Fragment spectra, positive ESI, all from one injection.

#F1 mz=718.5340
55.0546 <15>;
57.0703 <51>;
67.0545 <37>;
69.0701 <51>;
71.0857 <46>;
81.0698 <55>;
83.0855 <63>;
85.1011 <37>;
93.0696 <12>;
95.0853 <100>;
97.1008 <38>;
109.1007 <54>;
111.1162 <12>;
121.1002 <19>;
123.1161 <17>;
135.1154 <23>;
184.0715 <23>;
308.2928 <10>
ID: Ion formula C39H77NO8P+; adduct and structure open. Observed at 15.4 min.
Peaks:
- 308.2928 C20H38NO+
- 184.0715 C5H15NO4P+
- 135.1154 C10H15+
- 123.1161 C9H15+
- 121.1002 C9H13+
- 111.1162 C8H15+
- 109.1007 C8H13+
- 97.1008 C7H13+
- 95.0853 C7H11+
- 93.0696 C7H9+
- 85.1011 C6H13+
- 83.0855 C6H11+
- 81.0698 C6H9+
- 71.0857 C5H11+
- 69.0701 C5H9+
- 67.0545 C5H7+
- 57.0703 C4H9+
- 55.0546 C4H7+

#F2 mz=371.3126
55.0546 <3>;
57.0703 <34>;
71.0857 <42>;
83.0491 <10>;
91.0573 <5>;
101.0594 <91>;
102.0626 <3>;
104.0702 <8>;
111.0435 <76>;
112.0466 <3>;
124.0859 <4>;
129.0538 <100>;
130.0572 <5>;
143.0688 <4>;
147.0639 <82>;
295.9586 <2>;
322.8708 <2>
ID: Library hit: Di(2-ethylhexyl) adipate; C22H42O4; [M+H]+; CCCCC(CC)COC(=O)CCCCC(=O)OCC(CC)CCCC. Observed at 15.5 min.
Peaks:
- 147.0639 C6H11O4+
- 129.0538 C6H9O3+
- 111.0435 C6H7O2+
- 101.0594 C5H9O2+
- 83.0491 C5H7O+
- 71.0857 C5H11+
- 57.0703 C4H9+ (*CCCC)
- 55.0546 C4H7+

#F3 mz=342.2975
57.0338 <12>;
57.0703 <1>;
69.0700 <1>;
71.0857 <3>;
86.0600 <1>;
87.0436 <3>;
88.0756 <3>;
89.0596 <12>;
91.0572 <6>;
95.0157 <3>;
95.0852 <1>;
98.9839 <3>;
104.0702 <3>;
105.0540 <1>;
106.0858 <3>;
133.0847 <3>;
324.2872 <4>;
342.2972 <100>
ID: Ion formula C20H40NO3+; adduct and structure open. Observed at 15.5 min.
Peaks:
- 342.2972 precursor
- 324.2872 C20H38NO2+
- 106.0858 C4H12NO2+
- 105.0540 C4H9O3+
- 104.0702 C4H10NO2+
- 95.0852 C7H11+
- 88.0756 C4H10NO+
- 87.0436 C4H7O2+
- 86.0600 C4H8NO+
- 71.0857 C5H11+
- 69.0700 C5H9+
- 57.0703 C4H9+
- 57.0338 C3H5O+

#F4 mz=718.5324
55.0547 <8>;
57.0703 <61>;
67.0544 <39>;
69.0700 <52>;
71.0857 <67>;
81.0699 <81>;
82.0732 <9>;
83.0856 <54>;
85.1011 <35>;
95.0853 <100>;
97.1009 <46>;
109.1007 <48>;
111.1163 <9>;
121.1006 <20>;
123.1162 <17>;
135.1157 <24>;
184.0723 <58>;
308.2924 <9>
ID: Ion formula C39H77NO8P+; adduct and structure open. Observed at 15.5 min.
Peaks:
- 308.2924 C20H38NO+
- 184.0723 C5H15NO4P+
- 135.1157 C10H15+
- 123.1162 C9H15+
- 121.1006 C9H13+
- 111.1163 C8H15+
- 109.1007 C8H13+
- 97.1009 C7H13+
- 95.0853 C7H11+
- 85.1011 C6H13+
- 83.0856 C6H11+
- 81.0699 C6H9+
- 71.0857 C5H11+
- 69.0700 C5H9+
- 67.0544 C5H7+
- 57.0703 C4H9+
- 55.0547 C4H7+

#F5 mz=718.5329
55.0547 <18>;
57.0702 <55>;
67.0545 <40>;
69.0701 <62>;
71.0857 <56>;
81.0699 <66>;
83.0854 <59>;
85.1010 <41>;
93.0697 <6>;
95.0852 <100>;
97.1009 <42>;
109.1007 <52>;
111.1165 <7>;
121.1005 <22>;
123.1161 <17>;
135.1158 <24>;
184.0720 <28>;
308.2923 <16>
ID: [M+H]+ of PE 34:1, C39H76NO8P. Observed at 15.6 min.
Peaks:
- 308.2923 C20H38NO+
- 184.0720 C5H15NO4P+
- 135.1158 C10H15+
- 123.1161 C9H15+
- 121.1005 C9H13+
- 111.1165 C8H15+
- 109.1007 C8H13+
- 97.1009 C7H13+
- 95.0852 C7H11+
- 93.0697 C7H9+
- 85.1010 C6H13+
- 83.0854 C6H11+
- 81.0699 C6H9+
- 71.0857 C5H11+
- 69.0701 C5H9+
- 67.0545 C5H7+
- 57.0702 C4H9+
- 55.0547 C4H7+

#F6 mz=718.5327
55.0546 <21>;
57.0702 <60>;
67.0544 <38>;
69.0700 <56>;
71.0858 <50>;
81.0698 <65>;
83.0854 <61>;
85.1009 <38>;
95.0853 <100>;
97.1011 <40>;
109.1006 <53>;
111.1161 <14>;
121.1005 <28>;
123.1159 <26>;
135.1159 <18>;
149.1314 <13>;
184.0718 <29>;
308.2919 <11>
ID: Ion formula C39H77NO8P+; adduct and structure open. Observed at 15.6 min.
Peaks:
- 308.2919 C20H38NO+
- 184.0718 C5H15NO4P+
- 149.1314 C11H17+
- 135.1159 C10H15+
- 123.1159 C9H15+
- 121.1005 C9H13+
- 111.1161 C8H15+
- 109.1006 C8H13+
- 97.1011 C7H13+
- 95.0853 C7H11+
- 85.1009 C6H13+
- 83.0854 C6H11+
- 81.0698 C6H9+
- 71.0858 C5H11+
- 69.0700 C5H9+
- 67.0544 C5H7+
- 57.0702 C4H9+
- 55.0546 C4H7+

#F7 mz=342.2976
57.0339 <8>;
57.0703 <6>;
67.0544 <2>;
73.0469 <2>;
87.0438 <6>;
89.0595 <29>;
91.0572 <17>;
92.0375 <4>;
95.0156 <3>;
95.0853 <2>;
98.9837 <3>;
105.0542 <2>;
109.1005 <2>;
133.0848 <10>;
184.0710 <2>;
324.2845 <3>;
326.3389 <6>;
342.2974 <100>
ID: Ion formula C20H40NO3+; adduct and structure open. Observed at 15.6 min.
Peaks:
- 342.2974 precursor
- 109.1005 C8H13+
- 105.0542 C4H9O3+
- 95.0853 C7H11+
- 87.0438 C4H7O2+
- 67.0544 C5H7+
- 57.0703 C4H9+
- 57.0339 C3H5O+

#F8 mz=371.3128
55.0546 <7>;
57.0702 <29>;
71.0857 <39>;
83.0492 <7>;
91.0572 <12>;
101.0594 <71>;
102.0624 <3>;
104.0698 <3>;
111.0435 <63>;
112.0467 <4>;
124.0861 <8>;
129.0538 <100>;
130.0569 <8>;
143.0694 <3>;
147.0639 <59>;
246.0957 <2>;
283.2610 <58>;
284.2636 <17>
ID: C22H42O4, [M+H]+: Di(2-ethylhexyl) adipate or an isomer (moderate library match). CCCCC(CC)COC(=O)CCCCC(=O)OCC(CC)CCCC. Observed at 15.7 min.
Peaks:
- 147.0639 C6H11O4+
- 129.0538 C6H9O3+
- 111.0435 C6H7O2+
- 101.0594 C5H9O2+
- 83.0492 C5H7O+
- 71.0857 C5H11+
- 57.0702 C4H9+
- 55.0546 C4H7+

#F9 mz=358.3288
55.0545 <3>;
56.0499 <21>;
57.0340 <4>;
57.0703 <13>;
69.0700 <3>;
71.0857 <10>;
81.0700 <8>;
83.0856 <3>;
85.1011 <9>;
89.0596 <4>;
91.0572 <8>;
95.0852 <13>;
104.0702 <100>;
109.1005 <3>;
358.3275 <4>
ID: Ion formula C21H44NO3+; adduct and structure open. Observed at 15.7 min.
Peaks:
- 358.3275 precursor
- 104.0702 C4H10NO2+
- 95.0852 C7H11+
- 85.1011 C6H13+
- 81.0700 C6H9+
- 71.0857 C5H11+
- 57.0703 C4H9+
- 57.0340 C3H5O+
- 56.0499 C3H6N+

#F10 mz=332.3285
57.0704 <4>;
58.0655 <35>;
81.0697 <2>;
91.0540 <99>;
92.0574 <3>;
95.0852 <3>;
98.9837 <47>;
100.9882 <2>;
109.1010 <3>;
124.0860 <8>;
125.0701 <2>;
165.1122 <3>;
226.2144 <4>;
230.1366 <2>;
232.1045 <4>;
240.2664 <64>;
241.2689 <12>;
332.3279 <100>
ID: Benzyl-dimethyl-tetradecylammonium, CCCCCCCCCCCCCC[N+](C)(C)Cc1ccccc1 or a close isomer (C23H42N, [M]+). Observed at 15.7 min.
Peaks:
- 332.3279 precursor
- 240.2664 C16H34N+
- 91.0540 C7H7+
- 58.0655 C3H8N+
- 57.0704 C4H9+
Structure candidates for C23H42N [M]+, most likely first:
- 0.95 Benzyl-dimethyl-tetradecylammonium, CCCCCCCCCCCCCC[N+](C)(C)Cc1ccccc1
- 0.05 not listed

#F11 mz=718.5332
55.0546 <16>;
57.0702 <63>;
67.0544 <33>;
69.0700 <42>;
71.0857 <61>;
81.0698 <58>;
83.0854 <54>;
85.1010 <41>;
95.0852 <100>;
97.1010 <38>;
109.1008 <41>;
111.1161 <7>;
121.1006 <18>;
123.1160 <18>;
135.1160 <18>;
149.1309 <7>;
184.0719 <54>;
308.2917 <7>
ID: PC 31:1, C39H76NO8P, [M+H]+; phosphatidylcholine by its class-specific fragments. Observed at 15.7 min.
Peaks:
- 308.2917 C20H38NO+
- 184.0719 C5H15NO4P+
- 149.1309 C11H17+
- 135.1160 C10H15+
- 123.1160 C9H15+
- 121.1006 C9H13+
- 111.1161 C8H15+
- 109.1008 C8H13+
- 97.1010 C7H13+
- 95.0852 C7H11+
- 85.1010 C6H13+
- 83.0854 C6H11+
- 81.0698 C6H9+
- 71.0857 C5H11+
- 69.0700 C5H9+
- 67.0544 C5H7+
- 57.0702 C4H9+
- 55.0546 C4H7+

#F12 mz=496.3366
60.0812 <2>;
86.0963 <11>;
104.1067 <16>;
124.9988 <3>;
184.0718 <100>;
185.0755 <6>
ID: Level 3: LPC 16:0 | C24H50NO7P | [M+H]+. Observed at 15.7 min.
Peaks:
- 184.0718 C5H15NO4P+
- 104.1067 C5H14NO+
- 86.0963 C5H12N+

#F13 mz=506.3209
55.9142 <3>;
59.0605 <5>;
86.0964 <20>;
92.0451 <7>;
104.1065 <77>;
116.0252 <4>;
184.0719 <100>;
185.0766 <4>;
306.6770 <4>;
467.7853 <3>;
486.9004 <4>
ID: Fragments are those of a lysophosphatidylcholine. Mass fits LPC 17:2, C25H48NO7P, as [M+H]+. Observed at 15.7 min.
Peaks:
- 184.0719 C5H15NO4P+
- 104.1065 C5H14NO+
- 86.0964 C5H12N+

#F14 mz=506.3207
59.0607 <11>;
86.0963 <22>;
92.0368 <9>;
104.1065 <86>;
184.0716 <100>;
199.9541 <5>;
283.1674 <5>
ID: Lipid: LPC 17:2 (C25H48NO7P, [M+H]+). Observed at 15.8 min.
Peaks:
- 184.0716 C5H15NO4P+
- 104.1065 C5H14NO+
- 86.0963 C5H12N+

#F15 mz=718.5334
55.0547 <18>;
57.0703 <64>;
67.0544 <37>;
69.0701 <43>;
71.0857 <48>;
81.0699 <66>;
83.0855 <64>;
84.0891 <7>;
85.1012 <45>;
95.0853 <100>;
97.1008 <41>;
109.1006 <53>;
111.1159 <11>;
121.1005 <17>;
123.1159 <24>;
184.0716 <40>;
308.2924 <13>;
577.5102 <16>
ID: Ion formula C39H77NO8P+; adduct and structure open. Observed at 15.8 min.
Peaks:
- 308.2924 C20H38NO+
- 184.0716 C5H15NO4P+
- 123.1159 C9H15+
- 121.1005 C9H13+
- 111.1159 C8H15+
- 109.1006 C8H13+
- 97.1008 C7H13+
- 95.0853 C7H11+
- 85.1012 C6H13+
- 83.0855 C6H11+
- 81.0699 C6H9+
- 71.0857 C5H11+
- 69.0701 C5H9+
- 67.0544 C5H7+
- 57.0703 C4H9+
- 55.0547 C4H7+

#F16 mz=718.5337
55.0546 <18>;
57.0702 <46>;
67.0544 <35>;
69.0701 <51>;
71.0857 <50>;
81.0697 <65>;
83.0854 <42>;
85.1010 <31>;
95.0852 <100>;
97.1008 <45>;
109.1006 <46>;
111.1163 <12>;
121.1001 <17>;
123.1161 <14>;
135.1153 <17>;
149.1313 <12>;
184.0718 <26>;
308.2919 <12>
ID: Ion formula C39H77NO8P+; adduct and structure open. Observed at 15.8 min.
Peaks:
- 308.2919 C20H38NO+
- 184.0718 C5H15NO4P+
- 149.1313 C11H17+
- 135.1153 C10H15+
- 123.1161 C9H15+
- 121.1001 C9H13+
- 111.1163 C8H15+
- 109.1006 C8H13+
- 97.1008 C7H13+
- 95.0852 C7H11+
- 85.1010 C6H13+
- 83.0854 C6H11+
- 81.0697 C6H9+
- 71.0857 C5H11+
- 69.0701 C5H9+
- 67.0544 C5H7+
- 57.0702 C4H9+
- 55.0546 C4H7+

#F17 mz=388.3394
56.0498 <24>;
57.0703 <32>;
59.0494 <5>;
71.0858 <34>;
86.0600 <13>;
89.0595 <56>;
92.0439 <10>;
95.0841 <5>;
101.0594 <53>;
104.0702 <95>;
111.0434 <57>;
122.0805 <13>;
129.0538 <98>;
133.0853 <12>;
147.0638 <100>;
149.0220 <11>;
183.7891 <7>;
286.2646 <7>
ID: Ion formula C22H46NO4+; adduct and structure open. Observed at 15.8 min.
Peaks:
- 147.0638 C6H11O4+
- 129.0538 C6H9O3+
- 111.0434 C6H7O2+
- 101.0594 C5H9O2+
- 95.0841 C7H11+
- 71.0858 C5H11+
- 59.0494 C3H7O+
- 57.0703 C4H9+

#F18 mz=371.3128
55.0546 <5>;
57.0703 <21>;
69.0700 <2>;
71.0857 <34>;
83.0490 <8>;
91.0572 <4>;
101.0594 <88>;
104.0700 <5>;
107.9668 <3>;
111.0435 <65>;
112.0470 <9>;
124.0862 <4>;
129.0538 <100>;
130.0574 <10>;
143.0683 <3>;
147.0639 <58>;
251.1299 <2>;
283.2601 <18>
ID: Neutral formula C22H42O4 ([M+H]+); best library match Di(2-ethylhexyl) adipate, SMILES CCCCC(CC)COC(=O)CCCCC(=O)OCC(CC)CCCC. Observed at 15.9 min.
Peaks:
- 147.0639 C6H11O4+
- 129.0538 C6H9O3+
- 111.0435 C6H7O2+
- 101.0594 C5H9O2+
- 83.0490 C5H7O+
- 71.0857 C5H11+
- 57.0703 C4H9+ (*CCCC)
- 55.0546 C4H7+

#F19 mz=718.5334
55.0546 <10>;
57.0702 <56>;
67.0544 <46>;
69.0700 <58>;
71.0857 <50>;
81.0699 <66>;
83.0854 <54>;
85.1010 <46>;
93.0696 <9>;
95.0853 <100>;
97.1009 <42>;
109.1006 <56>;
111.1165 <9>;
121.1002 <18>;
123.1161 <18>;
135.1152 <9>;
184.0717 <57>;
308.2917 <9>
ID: Ion formula C39H77NO8P+; adduct and structure open. Observed at 15.9 min.
Peaks:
- 308.2917 C20H38NO+
- 184.0717 C5H15NO4P+
- 135.1152 C10H15+
- 123.1161 C9H15+
- 121.1002 C9H13+
- 111.1165 C8H15+
- 109.1006 C8H13+
- 97.1009 C7H13+
- 95.0853 C7H11+
- 93.0696 C7H9+
- 85.1010 C6H13+
- 83.0854 C6H11+
- 81.0699 C6H9+
- 71.0857 C5H11+
- 69.0700 C5H9+
- 67.0544 C5H7+
- 57.0702 C4H9+
- 55.0546 C4H7+

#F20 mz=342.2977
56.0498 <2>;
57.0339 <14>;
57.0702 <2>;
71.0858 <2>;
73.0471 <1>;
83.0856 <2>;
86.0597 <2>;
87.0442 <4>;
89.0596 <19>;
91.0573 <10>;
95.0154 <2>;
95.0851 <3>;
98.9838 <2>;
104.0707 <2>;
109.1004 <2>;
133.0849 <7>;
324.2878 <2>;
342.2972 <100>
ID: Ion formula C20H40NO3+; adduct and structure open. Observed at 15.9 min.
Peaks:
- 342.2972 precursor
- 324.2878 C20H38NO2+
- 109.1004 C8H13+
- 104.0707 C4H10NO2+
- 95.0851 C7H11+
- 87.0442 C4H7O2+
- 86.0597 C4H8NO+
- 83.0856 C6H11+
- 71.0858 C5H11+
- 57.0702 C4H9+
- 57.0339 C3H5O+
- 56.0498 C3H6N+

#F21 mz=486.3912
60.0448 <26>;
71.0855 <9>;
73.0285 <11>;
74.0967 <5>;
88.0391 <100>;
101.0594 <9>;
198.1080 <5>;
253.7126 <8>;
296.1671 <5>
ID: Formula C31H51NO3 ([M+H]+), rings plus double bonds: 7. No structure assigned. Observed at 15.9 min.
Peaks:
- 101.0594 C5H9O2+
- 88.0391 C3H6NO2+
- 74.0967 C4H12N+
- 73.0285 C3H5O2+
- 71.0855 C5H11+
- 60.0448 C2H6NO+

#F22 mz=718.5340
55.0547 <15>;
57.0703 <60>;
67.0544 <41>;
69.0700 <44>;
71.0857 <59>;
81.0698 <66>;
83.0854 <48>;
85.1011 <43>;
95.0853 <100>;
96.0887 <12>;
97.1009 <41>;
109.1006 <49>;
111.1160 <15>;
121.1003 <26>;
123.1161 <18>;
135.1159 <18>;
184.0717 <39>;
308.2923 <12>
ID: Ion formula C39H77NO8P+; adduct and structure open. Observed at 16.0 min.
Peaks:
- 308.2923 C20H38NO+
- 184.0717 C5H15NO4P+
- 135.1159 C10H15+
- 123.1161 C9H15+
- 121.1003 C9H13+
- 111.1160 C8H15+
- 109.1006 C8H13+
- 97.1009 C7H13+
- 95.0853 C7H11+
- 85.1011 C6H13+
- 83.0854 C6H11+
- 81.0698 C6H9+
- 71.0857 C5H11+
- 69.0700 C5H9+
- 67.0544 C5H7+
- 57.0703 C4H9+
- 55.0547 C4H7+

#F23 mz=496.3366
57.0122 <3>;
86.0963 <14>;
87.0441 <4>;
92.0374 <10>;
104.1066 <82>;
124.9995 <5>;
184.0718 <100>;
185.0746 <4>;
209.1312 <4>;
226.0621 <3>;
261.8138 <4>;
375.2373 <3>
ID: lysophosphatidylcholine; LPC 16:0; C24H50NO7P; [M+H]+. Observed at 16.0 min.
Peaks:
- 184.0718 C5H15NO4P+
- 124.9995 C2H6O4P+
- 104.1066 C5H14NO+
- 87.0441 C4H7O2+
- 86.0963 C5H12N+

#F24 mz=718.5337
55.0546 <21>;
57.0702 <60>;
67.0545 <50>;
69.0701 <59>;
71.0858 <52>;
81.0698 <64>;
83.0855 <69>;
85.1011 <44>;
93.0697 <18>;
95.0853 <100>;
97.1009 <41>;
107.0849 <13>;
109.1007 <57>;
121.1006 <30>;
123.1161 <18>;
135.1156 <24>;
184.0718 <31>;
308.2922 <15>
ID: Ion formula C39H77NO8P+; adduct and structure open. Observed at 16.0 min.
Peaks:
- 308.2922 C20H38NO+
- 184.0718 C5H15NO4P+
- 135.1156 C10H15+
- 123.1161 C9H15+
- 121.1006 C9H13+
- 109.1007 C8H13+
- 107.0849 C8H11+
- 97.1009 C7H13+
- 95.0853 C7H11+
- 93.0697 C7H9+
- 85.1011 C6H13+
- 83.0855 C6H11+
- 81.0698 C6H9+
- 71.0858 C5H11+
- 69.0701 C5H9+
- 67.0545 C5H7+
- 57.0702 C4H9+
- 55.0546 C4H7+

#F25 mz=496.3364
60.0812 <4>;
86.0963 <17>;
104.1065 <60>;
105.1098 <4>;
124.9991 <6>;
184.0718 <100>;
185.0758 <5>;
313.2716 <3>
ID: Lipid: LPC 16:0 (C24H50NO7P, [M+H]+). Observed at 16.0 min.
Peaks:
- 184.0718 C5H15NO4P+
- 124.9991 C2H6O4P+
- 104.1065 C5H14NO+
- 86.0963 C5H12N+
- 60.0812 C3H10N+

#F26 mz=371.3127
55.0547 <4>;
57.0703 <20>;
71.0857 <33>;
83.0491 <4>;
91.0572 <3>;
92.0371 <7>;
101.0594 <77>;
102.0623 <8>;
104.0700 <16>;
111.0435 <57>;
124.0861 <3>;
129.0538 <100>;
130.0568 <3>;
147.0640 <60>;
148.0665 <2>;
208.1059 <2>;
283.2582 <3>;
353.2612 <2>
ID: Neutral formula C22H42O4 ([M+H]+); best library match Di(2-ethylhexyl) adipate, SMILES CCCCC(CC)COC(=O)CCCCC(=O)OCC(CC)CCCC. Observed at 16.0 min.
Peaks:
- 147.0640 C6H11O4+
- 129.0538 C6H9O3+
- 111.0435 C6H7O2+
- 101.0594 C5H9O2+
- 83.0491 C5H7O+
- 71.0857 C5H11+
- 57.0703 C4H9+ (*CCCC)
- 55.0547 C4H7+

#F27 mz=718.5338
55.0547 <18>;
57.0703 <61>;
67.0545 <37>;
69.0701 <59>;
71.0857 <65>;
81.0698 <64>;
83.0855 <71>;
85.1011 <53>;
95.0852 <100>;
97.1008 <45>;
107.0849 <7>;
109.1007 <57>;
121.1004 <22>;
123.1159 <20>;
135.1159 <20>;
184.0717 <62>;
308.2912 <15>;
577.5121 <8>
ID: Ion formula C39H77NO8P+; adduct and structure open. Observed at 16.1 min.
Peaks:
- 184.0717 C5H15NO4P+
- 135.1159 C10H15+
- 123.1159 C9H15+
- 121.1004 C9H13+
- 109.1007 C8H13+
- 107.0849 C8H11+
- 97.1008 C7H13+
- 95.0852 C7H11+
- 85.1011 C6H13+
- 83.0855 C6H11+
- 81.0698 C6H9+
- 71.0857 C5H11+
- 69.0701 C5H9+
- 67.0545 C5H7+
- 57.0703 C4H9+
- 55.0547 C4H7+

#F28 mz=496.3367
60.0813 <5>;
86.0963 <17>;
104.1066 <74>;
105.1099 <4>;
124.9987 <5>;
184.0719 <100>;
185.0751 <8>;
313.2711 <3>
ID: Level 3: LPC 16:0 | C24H50NO7P | [M+H]+. Observed at 16.1 min.
Peaks:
- 184.0719 C5H15NO4P+
- 124.9987 C2H6O4P+
- 104.1066 C5H14NO+
- 86.0963 C5H12N+
- 60.0813 C3H10N+

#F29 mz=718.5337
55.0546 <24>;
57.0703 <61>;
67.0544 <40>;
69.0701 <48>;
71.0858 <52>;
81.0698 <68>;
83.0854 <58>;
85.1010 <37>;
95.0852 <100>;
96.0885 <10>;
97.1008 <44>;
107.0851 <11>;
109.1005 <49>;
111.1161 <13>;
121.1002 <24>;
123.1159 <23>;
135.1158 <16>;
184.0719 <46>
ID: Ion formula C39H77NO8P+; adduct and structure open. Observed at 16.2 min.
Peaks:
- 184.0719 C5H15NO4P+
- 135.1158 C10H15+
- 123.1159 C9H15+
- 121.1002 C9H13+
- 111.1161 C8H15+
- 109.1005 C8H13+
- 107.0851 C8H11+
- 97.1008 C7H13+
- 95.0852 C7H11+
- 85.1010 C6H13+
- 83.0854 C6H11+
- 81.0698 C6H9+
- 71.0858 C5H11+
- 69.0701 C5H9+
- 67.0544 C5H7+
- 57.0703 C4H9+
- 55.0546 C4H7+

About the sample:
Organism: Theonella swinhoei
Instrument: Q Exactive
Sample: strain: yellow chemotype
Project: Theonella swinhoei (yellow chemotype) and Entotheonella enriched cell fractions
